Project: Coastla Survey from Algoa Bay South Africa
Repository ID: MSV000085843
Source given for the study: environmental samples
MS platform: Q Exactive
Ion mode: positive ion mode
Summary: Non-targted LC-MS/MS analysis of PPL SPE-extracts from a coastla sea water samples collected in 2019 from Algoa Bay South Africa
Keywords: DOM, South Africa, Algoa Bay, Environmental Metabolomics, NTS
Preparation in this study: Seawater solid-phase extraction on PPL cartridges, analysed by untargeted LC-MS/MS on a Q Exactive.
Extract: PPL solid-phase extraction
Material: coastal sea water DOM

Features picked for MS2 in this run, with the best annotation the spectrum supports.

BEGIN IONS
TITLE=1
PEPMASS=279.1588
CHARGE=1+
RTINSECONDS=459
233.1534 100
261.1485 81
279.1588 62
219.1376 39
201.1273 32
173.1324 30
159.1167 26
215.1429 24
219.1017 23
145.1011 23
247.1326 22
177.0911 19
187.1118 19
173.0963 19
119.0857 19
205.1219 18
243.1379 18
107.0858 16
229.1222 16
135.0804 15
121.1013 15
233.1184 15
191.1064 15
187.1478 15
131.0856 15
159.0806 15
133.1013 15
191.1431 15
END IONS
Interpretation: Ion C16H23O4+, likely [M+H]+ of C16H22O4; structure open. Estimated probability 0.90.
Peak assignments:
m/z 279.1588 C16H23O4+ (precursor)
m/z 261.1485 C16H21O3+ loss of H2O
m/z 247.1326 C15H19O3+ loss of CH4O
m/z 243.1379 C16H19O2+ loss of 2 H2O
m/z 233.1534 C15H21O2+ loss of CH2O2
m/z 229.1222 C15H17O2+ loss of CH6O2
m/z 219.1376 C14H19O2+ loss of C2H4O2
m/z 219.1017 C13H15O3+ loss of C3H8O
m/z 215.1429 C15H19O+ loss of CH2O2 + H2O
m/z 205.1219 C13H17O2+ loss of C3H6O2
m/z 201.1273 C14H17O+ loss of C2H6O3
m/z 191.1431 C13H19O+ loss of C3H4O3
m/z 191.1064 C12H15O2+ loss of C4H8O2
m/z 187.1478 C14H19+ loss of C2H4O4
m/z 187.1118 C13H15O+ loss of C3H8O3
m/z 177.0911 C11H13O2+
m/z 173.1324 C13H17+
m/z 159.0806 C11H11O+
m/z 131.0856 C10H11+
m/z 119.0857 C9H11+
m/z 107.0858 C8H11+

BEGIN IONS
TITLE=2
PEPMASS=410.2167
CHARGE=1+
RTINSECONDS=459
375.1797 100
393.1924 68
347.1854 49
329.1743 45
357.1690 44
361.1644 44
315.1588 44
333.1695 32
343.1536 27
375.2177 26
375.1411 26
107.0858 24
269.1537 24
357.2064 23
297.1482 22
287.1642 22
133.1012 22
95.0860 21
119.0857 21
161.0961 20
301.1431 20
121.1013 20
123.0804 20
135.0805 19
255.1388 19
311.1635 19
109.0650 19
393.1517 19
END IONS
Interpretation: Ion C21H32NO7+, likely [M+NH4]+ of C21H28O7; structure open. Estimated probability 0.99.
Peak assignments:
m/z 375.1797 C21H27O6+ loss of H2O + NH3
m/z 361.1644 C20H25O6+ loss of CH7NO
m/z 357.1690 C21H25O5+ loss of 2 H2O + NH3
m/z 347.1854 C20H27O5+ loss of CH5NO2
m/z 343.1536 C20H23O5+ loss of CH9NO2
m/z 333.1695 C19H25O5+ loss of C2H7NO2
m/z 329.1743 C20H25O4+ loss of CH7NO3
m/z 315.1588 C19H23O4+ loss of C2H9NO3
m/z 311.1635 C20H23O3+ loss of CH9NO4
m/z 301.1431 C18H21O4+
m/z 297.1482 C19H21O3+
m/z 287.1642 C18H23O3+
m/z 269.1537 C18H21O2+
m/z 119.0857 C9H11+
m/z 109.0650 C7H9O+
m/z 107.0858 C8H11+
m/z 95.0860 C7H11+

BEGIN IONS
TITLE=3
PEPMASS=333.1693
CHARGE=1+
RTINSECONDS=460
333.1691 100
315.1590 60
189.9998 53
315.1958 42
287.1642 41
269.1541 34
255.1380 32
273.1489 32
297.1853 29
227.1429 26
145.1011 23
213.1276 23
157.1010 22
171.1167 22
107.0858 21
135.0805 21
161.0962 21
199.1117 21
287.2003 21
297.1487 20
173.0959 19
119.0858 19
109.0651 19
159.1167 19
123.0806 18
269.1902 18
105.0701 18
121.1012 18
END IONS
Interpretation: The ion is C19H25O5+. Estimated probability 1.00. Possibly an in-source product of 2.
Peak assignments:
m/z 333.1691 C19H25O5+ (precursor)
m/z 315.1590 C19H23O4+ loss of H2O
m/z 297.1487 C19H21O3+ loss of 2 H2O
m/z 287.1642 C18H23O3+ loss of CH2O2
m/z 273.1489 C17H21O3+ loss of C2H4O2
m/z 269.1541 C18H21O2+ loss of CH2O2 + H2O
m/z 255.1380 C17H19O2+ loss of C2H6O3
m/z 227.1429 C16H19O+
m/z 213.1276 C15H17O+
m/z 199.1117 C14H15O+
m/z 171.1167 C13H15+
m/z 157.1010 C12H13+
m/z 119.0858 C9H11+
m/z 109.0651 C7H9O+
m/z 107.0858 C8H11+
m/z 105.0701 C8H9+

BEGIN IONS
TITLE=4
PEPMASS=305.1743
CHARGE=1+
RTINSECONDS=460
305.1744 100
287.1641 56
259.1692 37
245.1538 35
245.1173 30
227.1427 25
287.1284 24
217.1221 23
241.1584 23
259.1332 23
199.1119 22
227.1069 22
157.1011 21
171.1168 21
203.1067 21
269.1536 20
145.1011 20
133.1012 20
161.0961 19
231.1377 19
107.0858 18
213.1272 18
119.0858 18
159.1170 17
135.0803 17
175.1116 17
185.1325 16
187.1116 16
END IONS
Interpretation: The ion is C18H25O4+. Estimated probability 1.00.
Peak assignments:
m/z 305.1744 C18H25O4+ (precursor)
m/z 287.1641 C18H23O3+ loss of H2O
m/z 269.1536 C18H21O2+ loss of 2 H2O
m/z 259.1692 C17H23O2+ loss of CH2O2
m/z 259.1332 C16H19O3+ loss of C2H6O
m/z 245.1538 C16H21O2+ loss of C2H4O2
m/z 245.1173 C15H17O3+ loss of C3H8O
m/z 241.1584 C17H21O+ loss of CH2O2 + H2O
m/z 231.1377 C15H19O2+ loss of C3H6O2
m/z 227.1427 C16H19O+ loss of C2H6O3
m/z 227.1069 C15H15O2+ loss of C3H10O2
m/z 217.1221 C14H17O2+ loss of C4H8O2
m/z 213.1272 C15H17O+ loss of C3H8O3
m/z 203.1067 C13H15O2+
m/z 199.1119 C14H15O+
m/z 187.1116 C13H15O+
m/z 185.1325 C14H17+
m/z 175.1116 C12H15O+
m/z 171.1168 C13H15+
m/z 157.1011 C12H13+
m/z 119.0858 C9H11+
m/z 107.0858 C8H11+

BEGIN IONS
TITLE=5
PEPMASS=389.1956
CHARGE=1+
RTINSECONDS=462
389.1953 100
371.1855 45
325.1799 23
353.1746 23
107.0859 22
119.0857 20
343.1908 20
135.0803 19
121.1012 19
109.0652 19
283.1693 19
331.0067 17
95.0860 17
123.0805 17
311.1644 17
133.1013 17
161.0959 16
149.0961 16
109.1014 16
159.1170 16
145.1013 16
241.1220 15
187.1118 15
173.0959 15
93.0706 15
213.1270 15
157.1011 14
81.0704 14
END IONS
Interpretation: The ion is C22H29O6+. Estimated probability 1.00.
Peak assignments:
m/z 389.1953 C22H29O6+ (precursor)
m/z 371.1855 C22H27O5+ loss of H2O
m/z 353.1746 C22H25O4+ loss of 2 H2O
m/z 343.1908 C21H27O4+ loss of CH2O2
m/z 325.1799 C21H25O3+ loss of CH2O2 + H2O
m/z 311.1644 C20H23O3+ loss of C2H6O3
m/z 283.1693 C19H23O2+
m/z 241.1220 C16H17O2+
m/z 213.1270 C15H17O+
m/z 187.1118 C13H15O+
m/z 157.1011 C12H13+
m/z 119.0857 C9H11+
m/z 109.1014 C8H13+
m/z 109.0652 C7H9O+
m/z 107.0859 C8H11+
m/z 95.0860 C7H11+
m/z 93.0706 C7H9+
m/z 81.0704 C6H9+

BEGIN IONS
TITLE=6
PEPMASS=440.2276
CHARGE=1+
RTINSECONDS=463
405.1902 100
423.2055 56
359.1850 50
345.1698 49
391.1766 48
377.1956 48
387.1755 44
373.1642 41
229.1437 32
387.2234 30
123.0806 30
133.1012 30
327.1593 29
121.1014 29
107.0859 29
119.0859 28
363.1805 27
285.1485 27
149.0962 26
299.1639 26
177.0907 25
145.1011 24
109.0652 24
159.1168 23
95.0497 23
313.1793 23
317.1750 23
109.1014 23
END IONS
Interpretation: Ion C22H34NO8+, likely [M+NH4]+ of C22H30O8; structure open. Estimated probability 0.95.
Peak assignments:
m/z 405.1902 C22H29O7+ loss of H2O + NH3
m/z 377.1956 C21H29O6+ loss of CH5NO2
m/z 373.1642 C21H25O6+ loss of CH9NO2
m/z 363.1805 C20H27O6+ loss of C2H7NO2
m/z 359.1850 C21H27O5+ loss of CH7NO3
m/z 345.1698 C20H25O5+ loss of C2H9NO3
m/z 327.1593 C20H23O4+
m/z 317.1750 C19H25O4+
m/z 313.1793 C20H25O3+
m/z 299.1639 C19H23O3+
m/z 229.1437 C12H21O4+
m/z 177.0907 C11H13O2+
m/z 119.0859 C9H11+
m/z 109.1014 C8H13+
m/z 109.0652 C7H9O+
m/z 107.0859 C8H11+
m/z 95.0497 C6H7O+

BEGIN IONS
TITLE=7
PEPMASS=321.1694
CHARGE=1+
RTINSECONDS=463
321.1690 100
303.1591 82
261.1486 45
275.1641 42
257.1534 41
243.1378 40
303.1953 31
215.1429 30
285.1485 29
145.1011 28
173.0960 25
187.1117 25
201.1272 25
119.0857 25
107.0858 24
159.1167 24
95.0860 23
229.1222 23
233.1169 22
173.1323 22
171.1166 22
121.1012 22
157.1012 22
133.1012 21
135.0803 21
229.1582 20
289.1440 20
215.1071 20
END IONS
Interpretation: The ion is C18H25O5+. Estimated probability 1.00.
Peak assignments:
m/z 321.1690 C18H25O5+ (precursor)
m/z 303.1591 C18H23O4+ loss of H2O
m/z 289.1440 C17H21O4+ loss of CH4O
m/z 285.1485 C18H21O3+ loss of 2 H2O
m/z 275.1641 C17H23O3+ loss of CH2O2
m/z 261.1486 C16H21O3+ loss of C2H4O2
m/z 257.1534 C17H21O2+ loss of CH2O2 + H2O
m/z 243.1378 C16H19O2+ loss of C2H6O3
m/z 233.1169 C14H17O3+ loss of C4H8O2
m/z 229.1582 C16H21O+ loss of C2H4O4
m/z 229.1222 C15H17O2+ loss of C3H8O3
m/z 215.1429 C15H19O+
m/z 215.1071 C14H15O2+
m/z 201.1272 C14H17O+
m/z 187.1117 C13H15O+
m/z 173.1323 C13H17+
m/z 171.1166 C13H15+
m/z 157.1012 C12H13+
m/z 119.0857 C9H11+
m/z 107.0858 C8H11+
m/z 95.0860 C7H11+

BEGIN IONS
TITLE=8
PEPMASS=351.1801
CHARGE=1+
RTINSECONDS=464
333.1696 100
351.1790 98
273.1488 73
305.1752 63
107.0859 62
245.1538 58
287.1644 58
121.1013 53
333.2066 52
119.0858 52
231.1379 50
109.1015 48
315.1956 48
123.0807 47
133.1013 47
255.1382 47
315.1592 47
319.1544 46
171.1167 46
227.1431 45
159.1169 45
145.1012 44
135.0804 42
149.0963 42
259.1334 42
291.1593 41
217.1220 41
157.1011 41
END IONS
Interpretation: Ion C19H27O6+, likely [M+H]+ of C19H26O6; structure open. Estimated probability 0.88.
Peak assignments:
m/z 351.1790 C19H27O6+ (precursor)
m/z 333.1696 C19H25O5+ loss of H2O
m/z 319.1544 C18H23O5+ loss of CH4O
m/z 315.1592 C19H23O4+ loss of 2 H2O
m/z 305.1752 C18H25O4+ loss of CH2O2
m/z 291.1593 C17H23O4+ loss of C2H4O2
m/z 287.1644 C18H23O3+ loss of CH2O2 + H2O
m/z 273.1488 C17H21O3+ loss of C2H6O3
m/z 259.1334 C16H19O3+ loss of C3H8O3
m/z 255.1382 C17H19O2+ loss of C2H8O4
m/z 245.1538 C16H21O2+
m/z 231.1379 C15H19O2+
m/z 227.1431 C16H19O+
m/z 217.1220 C14H17O2+
m/z 171.1167 C13H15+
m/z 157.1011 C12H13+
m/z 119.0858 C9H11+
m/z 109.1015 C8H13+
m/z 107.0859 C8H11+

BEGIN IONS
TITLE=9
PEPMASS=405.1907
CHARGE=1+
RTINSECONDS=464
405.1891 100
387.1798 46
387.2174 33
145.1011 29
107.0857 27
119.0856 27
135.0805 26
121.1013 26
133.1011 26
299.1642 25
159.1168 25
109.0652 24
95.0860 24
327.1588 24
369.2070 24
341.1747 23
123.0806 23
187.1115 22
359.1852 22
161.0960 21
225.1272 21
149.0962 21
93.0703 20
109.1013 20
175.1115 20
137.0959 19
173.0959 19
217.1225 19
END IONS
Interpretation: The ion is C22H29O7+. Estimated probability 1.00.
Peak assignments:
m/z 405.1891 C22H29O7+ (precursor)
m/z 387.1798 C22H27O6+ loss of H2O
m/z 359.1852 C21H27O5+ loss of CH2O2
m/z 341.1747 C21H25O4+ loss of CH2O2 + H2O
m/z 327.1588 C20H23O4+ loss of C2H6O3
m/z 299.1642 C19H23O3+
m/z 225.1272 C16H17O+
m/z 217.1225 C14H17O2+
m/z 187.1115 C13H15O+
m/z 175.1115 C12H15O+
m/z 137.0959 C9H13O+
m/z 119.0856 C9H11+
m/z 109.1013 C8H13+
m/z 109.0652 C7H9O+
m/z 107.0857 C8H11+
m/z 95.0860 C7H11+
m/z 93.0703 C7H9+

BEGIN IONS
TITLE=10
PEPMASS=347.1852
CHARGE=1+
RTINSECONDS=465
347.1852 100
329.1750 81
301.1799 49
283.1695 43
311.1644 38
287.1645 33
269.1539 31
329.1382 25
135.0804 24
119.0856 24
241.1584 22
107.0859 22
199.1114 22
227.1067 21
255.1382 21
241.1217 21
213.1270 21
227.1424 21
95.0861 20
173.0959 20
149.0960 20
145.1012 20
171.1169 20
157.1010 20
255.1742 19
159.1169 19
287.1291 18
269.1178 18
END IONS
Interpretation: The ion is C20H27O5+. Estimated probability 1.00.
Peak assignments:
m/z 347.1852 C20H27O5+ (precursor)
m/z 329.1750 C20H25O4+ loss of H2O
m/z 311.1644 C20H23O3+ loss of 2 H2O
m/z 301.1799 C19H25O3+ loss of CH2O2
m/z 287.1645 C18H23O3+ loss of C2H4O2
m/z 283.1695 C19H23O2+ loss of CH2O2 + H2O
m/z 269.1539 C18H21O2+ loss of C2H6O3
m/z 269.1178 C17H17O3+ loss of C3H10O2
m/z 255.1742 C18H23O+ loss of C2H4O4
m/z 255.1382 C17H19O2+ loss of C3H8O3
m/z 241.1584 C17H21O+
m/z 241.1217 C16H17O2+
m/z 227.1424 C16H19O+
m/z 227.1067 C15H15O2+
m/z 213.1270 C15H17O+
m/z 199.1114 C14H15O+
m/z 171.1169 C13H15+
m/z 157.1010 C12H13+
m/z 119.0856 C9H11+
m/z 107.0859 C8H11+
m/z 95.0861 C7H11+

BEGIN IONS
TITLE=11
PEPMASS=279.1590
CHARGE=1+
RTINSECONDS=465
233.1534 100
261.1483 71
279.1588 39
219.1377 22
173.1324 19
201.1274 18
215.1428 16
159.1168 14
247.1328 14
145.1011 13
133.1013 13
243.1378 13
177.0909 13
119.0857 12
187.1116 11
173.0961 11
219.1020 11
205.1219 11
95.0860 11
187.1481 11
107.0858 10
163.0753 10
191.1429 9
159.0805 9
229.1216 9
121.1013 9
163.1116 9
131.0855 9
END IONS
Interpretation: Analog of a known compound (CC(C(=O)O)=C1CCC2(C)CCC(=O)C(C)C2C1=O); mass difference +14.0157, +CH2. Ion C16H23O4+, neutral C16H22O4. Treat the relationship as a lead only.
Peak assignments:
m/z 279.1588 C16H23O4+ (precursor)
m/z 261.1483 C16H21O3+ loss of H2O
m/z 247.1328 C15H19O3+ loss of CH4O
m/z 243.1378 C16H19O2+ loss of 2 H2O
m/z 233.1534 C15H21O2+ loss of CH2O2
m/z 229.1216 C15H17O2+ loss of CH6O2
m/z 219.1377 C14H19O2+ loss of C2H4O2
m/z 215.1428 C15H19O+ loss of CH2O2 + H2O
m/z 205.1219 C13H17O2+ loss of C3H6O2
m/z 201.1274 C14H17O+ loss of C2H6O3
m/z 191.1429 C13H19O+ loss of C3H4O3
m/z 187.1481 C14H19+ loss of C2H4O4
m/z 187.1116 C13H15O+ loss of C3H8O3
m/z 177.0909 C11H13O2+
m/z 173.1324 C13H17+
m/z 163.1116 C11H15O+
m/z 159.0805 C11H11O+
m/z 131.0855 C10H11+
m/z 119.0857 C9H11+
m/z 107.0858 C8H11+
m/z 95.0860 C7H11+

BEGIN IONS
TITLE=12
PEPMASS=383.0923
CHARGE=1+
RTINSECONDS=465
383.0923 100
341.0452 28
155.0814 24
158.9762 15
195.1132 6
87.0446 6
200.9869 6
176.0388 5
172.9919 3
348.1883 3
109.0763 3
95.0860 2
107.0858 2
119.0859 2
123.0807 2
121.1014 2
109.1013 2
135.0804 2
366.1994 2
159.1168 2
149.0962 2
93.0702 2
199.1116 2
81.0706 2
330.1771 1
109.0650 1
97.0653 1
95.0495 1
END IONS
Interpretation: Ion C18H21Cl2N2O3+, likely [M+H]+ of C18H20Cl2N2O3; structure open. Estimated probability 0.90.
Peak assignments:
m/z 383.0923 C18H21Cl2N2O3+ (precursor)
m/z 341.0452 C15H15Cl2N2O3+ loss of C3H6
m/z 200.9869 C9H7Cl2O+
m/z 199.1116 C14H15O+
m/z 195.1132 C10H15N2O2+
m/z 176.0388 C11H9Cl+•
m/z 172.9919 C8H7Cl2+
m/z 158.9762 C7H5Cl2+
m/z 155.0814 C7H11N2O2+
m/z 119.0859 C9H11+
m/z 109.1013 C8H13+
m/z 109.0763 C6H9N2+
m/z 109.0650 C7H9O+
m/z 107.0858 C8H11+
m/z 97.0653 C6H9O+
m/z 95.0860 C7H11+
m/z 95.0495 C6H7O+
m/z 93.0702 C7H9+
m/z 87.0446 C4H7O2+
m/z 81.0706 C6H9+

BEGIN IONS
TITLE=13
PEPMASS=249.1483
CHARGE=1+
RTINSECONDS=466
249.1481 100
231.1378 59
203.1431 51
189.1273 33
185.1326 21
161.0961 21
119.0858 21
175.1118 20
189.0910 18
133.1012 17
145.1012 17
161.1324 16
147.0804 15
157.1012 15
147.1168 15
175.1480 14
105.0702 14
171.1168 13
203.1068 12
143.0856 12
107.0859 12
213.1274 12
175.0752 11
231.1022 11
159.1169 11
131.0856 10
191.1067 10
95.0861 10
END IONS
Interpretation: Ion C15H21O3+, likely [M+H]+ of C15H20O3; structure open. Likely class: Prenol lipids. Estimated probability 0.82.
Peak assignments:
m/z 249.1481 C15H21O3+ (precursor)
m/z 231.1378 C15H19O2+ loss of H2O
m/z 213.1274 C15H17O+ loss of 2 H2O
m/z 203.1431 C14H19O+ loss of CH2O2
m/z 203.1068 C13H15O2+ loss of C2H6O
m/z 191.1067 C12H15O2+ loss of C3H6O
m/z 189.1273 C13H17O+ loss of C2H4O2
m/z 189.0910 C12H13O2+ loss of C3H8O
m/z 185.1326 C14H17+ loss of CH2O2 + H2O
m/z 175.1480 C13H19+ loss of C2H2O3
m/z 175.1118 C12H15O+ loss of C3H6O2
m/z 175.0752 C11H11O2+ loss of C4H10O
m/z 171.1168 C13H15+ loss of C2H6O3
m/z 161.1324 C12H17+ loss of C3H4O3
m/z 157.1012 C12H13+ loss of C3H8O3
m/z 147.1168 C11H15+
m/z 147.0804 C10H11O+
m/z 143.0856 C11H11+
m/z 131.0856 C10H11+
m/z 119.0858 C9H11+
m/z 107.0859 C8H11+
m/z 105.0702 C8H9+
m/z 95.0861 C7H11+

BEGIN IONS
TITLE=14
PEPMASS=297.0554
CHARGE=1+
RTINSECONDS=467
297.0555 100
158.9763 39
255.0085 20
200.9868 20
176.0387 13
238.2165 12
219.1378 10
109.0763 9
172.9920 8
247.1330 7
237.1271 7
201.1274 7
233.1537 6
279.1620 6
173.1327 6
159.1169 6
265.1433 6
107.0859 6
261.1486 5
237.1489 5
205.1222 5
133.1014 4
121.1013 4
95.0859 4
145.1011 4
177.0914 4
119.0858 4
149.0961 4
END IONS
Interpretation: imazalil, C=CCOC(Cn1ccnc1)c1ccc(Cl)cc1Cl or a close isomer (C14H14Cl2N2O, [M+H]+). Estimated probability 0.98.
Chance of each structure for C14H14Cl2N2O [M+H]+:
imazalil, C=CCOC(Cn1ccnc1)c1ccc(Cl)cc1Cl (0.25)
other (0.75)
Peak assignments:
m/z 297.0555 C14H15Cl2N2O+ (precursor)
m/z 255.0085 C11H9Cl2N2O+ loss of C3H6
m/z 200.9868 C9H7Cl2O+ loss of C5H8N2
m/z 176.0387 C11H9Cl+•
m/z 172.9920 C8H7Cl2+
m/z 158.9763 C7H5Cl2+
m/z 119.0858 C9H11+
m/z 109.0763 C6H9N2+
m/z 107.0859 C8H11+
m/z 95.0859 C7H11+

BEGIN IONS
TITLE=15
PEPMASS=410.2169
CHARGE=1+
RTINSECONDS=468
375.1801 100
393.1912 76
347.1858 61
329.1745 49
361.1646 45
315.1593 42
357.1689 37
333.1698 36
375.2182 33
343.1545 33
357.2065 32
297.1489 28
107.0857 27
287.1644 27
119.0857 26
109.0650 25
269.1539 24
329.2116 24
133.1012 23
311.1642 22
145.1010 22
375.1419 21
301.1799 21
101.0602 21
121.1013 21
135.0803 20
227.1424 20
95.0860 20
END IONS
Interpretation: Ion C21H32NO7+, likely [M+NH4]+ of C21H28O7; structure open. Estimated probability 0.97.
Peak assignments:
m/z 393.1912 C21H29O7+ loss of NH3
m/z 375.1801 C21H27O6+ loss of H2O + NH3
m/z 361.1646 C20H25O6+ loss of CH7NO
m/z 357.1689 C21H25O5+ loss of 2 H2O + NH3
m/z 347.1858 C20H27O5+ loss of CH5NO2
m/z 343.1545 C20H23O5+ loss of CH9NO2
m/z 333.1698 C19H25O5+ loss of C2H7NO2
m/z 329.1745 C20H25O4+ loss of CH7NO3
m/z 315.1593 C19H23O4+ loss of C2H9NO3
m/z 311.1642 C20H23O3+ loss of CH9NO4
m/z 301.1799 C19H25O3+
m/z 297.1489 C19H21O3+
m/z 287.1644 C18H23O3+
m/z 269.1539 C18H21O2+
m/z 227.1424 C16H19O+
m/z 119.0857 C9H11+
m/z 109.0650 C7H9O+
m/z 107.0857 C8H11+
m/z 101.0602 C5H9O2+
m/z 95.0860 C7H11+

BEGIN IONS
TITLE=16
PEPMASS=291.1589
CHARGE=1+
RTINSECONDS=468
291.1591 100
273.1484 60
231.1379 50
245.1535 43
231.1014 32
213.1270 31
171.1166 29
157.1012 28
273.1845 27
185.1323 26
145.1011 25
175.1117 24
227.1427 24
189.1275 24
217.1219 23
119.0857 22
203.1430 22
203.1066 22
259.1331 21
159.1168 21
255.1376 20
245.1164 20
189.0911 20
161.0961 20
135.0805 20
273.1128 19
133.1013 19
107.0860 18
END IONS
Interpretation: The ion is C17H23O4+. Estimated probability 0.99.
Peak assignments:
m/z 291.1591 C17H23O4+ (precursor)
m/z 273.1484 C17H21O3+ loss of H2O
m/z 259.1331 C16H19O3+ loss of CH4O
m/z 255.1376 C17H19O2+ loss of 2 H2O
m/z 245.1535 C16H21O2+ loss of CH2O2
m/z 245.1164 C15H17O3+ loss of C2H6O
m/z 231.1379 C15H19O2+ loss of C2H4O2
m/z 231.1014 C14H15O3+ loss of C3H8O
m/z 227.1427 C16H19O+ loss of CH2O2 + H2O
m/z 217.1219 C14H17O2+ loss of C3H6O2
m/z 213.1270 C15H17O+ loss of C2H6O3
m/z 203.1430 C14H19O+ loss of C3H4O3
m/z 203.1066 C13H15O2+ loss of C4H8O2
m/z 189.1275 C13H17O+
m/z 189.0911 C12H13O2+
m/z 185.1323 C14H17+
m/z 175.1117 C12H15O+
m/z 171.1166 C13H15+
m/z 157.1012 C12H13+
m/z 119.0857 C9H11+
m/z 107.0860 C8H11+

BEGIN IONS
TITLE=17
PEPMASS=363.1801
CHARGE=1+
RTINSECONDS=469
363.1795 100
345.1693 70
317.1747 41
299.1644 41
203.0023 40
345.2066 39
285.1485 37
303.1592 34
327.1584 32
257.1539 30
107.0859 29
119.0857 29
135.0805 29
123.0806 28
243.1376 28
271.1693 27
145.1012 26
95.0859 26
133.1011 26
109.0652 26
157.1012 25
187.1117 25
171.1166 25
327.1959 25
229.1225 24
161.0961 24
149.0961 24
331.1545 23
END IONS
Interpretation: The ion is C20H27O6+. Estimated probability 1.00.
Peak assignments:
m/z 363.1795 C20H27O6+ (precursor)
m/z 345.1693 C20H25O5+ loss of H2O
m/z 331.1545 C19H23O5+ loss of CH4O
m/z 327.1584 C20H23O4+ loss of 2 H2O
m/z 317.1747 C19H25O4+ loss of CH2O2
m/z 303.1592 C18H23O4+ loss of C2H4O2
m/z 299.1644 C19H23O3+ loss of CH2O2 + H2O
m/z 285.1485 C18H21O3+ loss of C2H6O3
m/z 271.1693 C18H23O2+ loss of C2H4O4
m/z 257.1539 C17H21O2+
m/z 243.1376 C16H19O2+
m/z 229.1225 C15H17O2+
m/z 187.1117 C13H15O+
m/z 171.1166 C13H15+
m/z 157.1012 C12H13+
m/z 119.0857 C9H11+
m/z 109.0652 C7H9O+
m/z 107.0859 C8H11+
m/z 95.0859 C7H11+

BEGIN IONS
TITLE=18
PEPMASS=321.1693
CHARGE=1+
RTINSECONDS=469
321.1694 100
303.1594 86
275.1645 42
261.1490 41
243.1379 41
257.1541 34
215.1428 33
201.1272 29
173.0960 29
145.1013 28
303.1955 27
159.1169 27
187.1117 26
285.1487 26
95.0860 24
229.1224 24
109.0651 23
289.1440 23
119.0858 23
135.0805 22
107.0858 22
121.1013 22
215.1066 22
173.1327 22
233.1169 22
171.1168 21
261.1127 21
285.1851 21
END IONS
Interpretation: Ion C18H25O5+, likely [M+H]+ of C18H24O5; structure open. Estimated probability 0.89.
Peak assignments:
m/z 321.1694 C18H25O5+ (precursor)
m/z 303.1594 C18H23O4+ loss of H2O
m/z 289.1440 C17H21O4+ loss of CH4O
m/z 285.1487 C18H21O3+ loss of 2 H2O
m/z 275.1645 C17H23O3+ loss of CH2O2
m/z 261.1490 C16H21O3+ loss of C2H4O2
m/z 261.1127 C15H17O4+ loss of C3H8O
m/z 257.1541 C17H21O2+ loss of CH2O2 + H2O
m/z 243.1379 C16H19O2+ loss of C2H6O3
m/z 233.1169 C14H17O3+ loss of C4H8O2
m/z 229.1224 C15H17O2+ loss of C3H8O3
m/z 215.1428 C15H19O+
m/z 215.1066 C14H15O2+
m/z 201.1272 C14H17O+
m/z 187.1117 C13H15O+
m/z 173.1327 C13H17+
m/z 171.1168 C13H15+
m/z 119.0858 C9H11+
m/z 109.0651 C7H9O+
m/z 107.0858 C8H11+
m/z 95.0860 C7H11+

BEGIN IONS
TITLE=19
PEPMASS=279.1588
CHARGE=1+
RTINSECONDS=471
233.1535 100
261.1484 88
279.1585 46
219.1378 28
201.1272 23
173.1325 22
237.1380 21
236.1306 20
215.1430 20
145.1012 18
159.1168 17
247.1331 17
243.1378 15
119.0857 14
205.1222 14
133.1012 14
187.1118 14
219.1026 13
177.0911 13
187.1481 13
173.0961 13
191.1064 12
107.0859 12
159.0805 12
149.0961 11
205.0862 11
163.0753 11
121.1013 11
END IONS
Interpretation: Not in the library, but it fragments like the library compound (CC(C(=O)O)=C1CCC2(C)CCC(=O)C(C)C2C1=O) offset by +14.0157 = +CH2. Ion C16H23O4+, neutral C16H22O4. The scaffold is a hypothesis.
Peak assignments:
m/z 279.1585 C16H23O4+ (precursor)
m/z 261.1484 C16H21O3+ loss of H2O
m/z 247.1331 C15H19O3+ loss of CH4O
m/z 243.1378 C16H19O2+ loss of 2 H2O
m/z 233.1535 C15H21O2+ loss of CH2O2
m/z 219.1378 C14H19O2+ loss of C2H4O2
m/z 215.1430 C15H19O+ loss of CH2O2 + H2O
m/z 205.1222 C13H17O2+ loss of C3H6O2
m/z 201.1272 C14H17O+ loss of C2H6O3
m/z 191.1064 C12H15O2+ loss of C4H8O2
m/z 187.1481 C14H19+ loss of C2H4O4
m/z 187.1118 C13H15O+ loss of C3H8O3
m/z 177.0911 C11H13O2+
m/z 173.1325 C13H17+
m/z 159.0805 C11H11O+
m/z 119.0857 C9H11+
m/z 107.0859 C8H11+

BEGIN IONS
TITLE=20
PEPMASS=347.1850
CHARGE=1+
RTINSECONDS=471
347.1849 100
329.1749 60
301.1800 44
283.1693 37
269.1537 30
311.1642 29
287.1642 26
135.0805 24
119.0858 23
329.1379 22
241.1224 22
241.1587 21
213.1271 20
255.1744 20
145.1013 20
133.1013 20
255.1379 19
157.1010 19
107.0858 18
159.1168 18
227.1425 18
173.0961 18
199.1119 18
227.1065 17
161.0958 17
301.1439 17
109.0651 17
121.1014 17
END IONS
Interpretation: The ion is C20H27O5+. Estimated probability 1.00.
Peak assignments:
m/z 347.1849 C20H27O5+ (precursor)
m/z 329.1749 C20H25O4+ loss of H2O
m/z 311.1642 C20H23O3+ loss of 2 H2O
m/z 301.1800 C19H25O3+ loss of CH2O2
m/z 301.1439 C18H21O4+ loss of C2H6O
m/z 287.1642 C18H23O3+ loss of C2H4O2
m/z 283.1693 C19H23O2+ loss of CH2O2 + H2O
m/z 269.1537 C18H21O2+ loss of C2H6O3
m/z 255.1744 C18H23O+ loss of C2H4O4
m/z 255.1379 C17H19O2+ loss of C3H8O3
m/z 241.1587 C17H21O+
m/z 241.1224 C16H17O2+
m/z 227.1425 C16H19O+
m/z 227.1065 C15H15O2+
m/z 213.1271 C15H17O+
m/z 199.1119 C14H15O+
m/z 157.1010 C12H13+
m/z 119.0858 C9H11+
m/z 109.0651 C7H9O+
m/z 107.0858 C8H11+
